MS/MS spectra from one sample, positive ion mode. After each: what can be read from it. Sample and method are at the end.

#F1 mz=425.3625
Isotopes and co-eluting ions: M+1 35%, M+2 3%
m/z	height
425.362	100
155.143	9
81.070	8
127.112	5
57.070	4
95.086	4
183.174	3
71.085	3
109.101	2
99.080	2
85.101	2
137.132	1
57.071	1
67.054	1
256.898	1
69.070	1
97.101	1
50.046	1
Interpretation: Ion formula C26H49O4+; adduct and structure open. Possibly formed in the source. (p = 1.00). Retention 13.6 min. CE 23.
Annotated peaks: 57.070 = C4H9+; 67.054 = C5H7+; 69.070 = C5H9+; 71.085 = C5H11+; 81.070 = C6H9+; 85.101 = C6H13+; 95.086 = C7H11+; 97.101 = C7H13+; 99.080 = C6H11O+; 109.101 = C8H13+; 127.112 = C8H15O+; 137.132 = C10H17+; 155.143 = C10H19O+; 183.174 = C12H23O+; 425.362 = C26H49O4+ (precursor)

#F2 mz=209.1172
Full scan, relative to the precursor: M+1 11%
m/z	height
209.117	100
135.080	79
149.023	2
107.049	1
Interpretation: Ion formula C12H17O3+; adduct and structure open. (p = 0.99). Retention 13.7 min. CE 23.
Annotated peaks: 135.080 = C9H11O+; 209.117 = C12H17O3+ (precursor)

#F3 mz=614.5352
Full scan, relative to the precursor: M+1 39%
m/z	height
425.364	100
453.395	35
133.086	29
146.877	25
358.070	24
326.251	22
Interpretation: Ion C36H72NO6+, likely [M+NH4]+ of C36H68O6; structure open. Likely class: Glycerolipids. (p = 0.92). Retention 13.8 min. CE 23.
Annotated peaks: 425.364 = C26H49O4+; 453.395 = C28H53O4+

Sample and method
Species: Homo sapiens
Instrument: Thermo Orbitrap Exploris 240
Sample: time: 48 hours post infection; strain: HFF-hTERT fibroblasts; material: cultured fibroblast cells; treatment: mock infection; chromatography: Reversed phase; Phenomenex Kinetex C18 (100 x 2.1mm,2.6um)
Data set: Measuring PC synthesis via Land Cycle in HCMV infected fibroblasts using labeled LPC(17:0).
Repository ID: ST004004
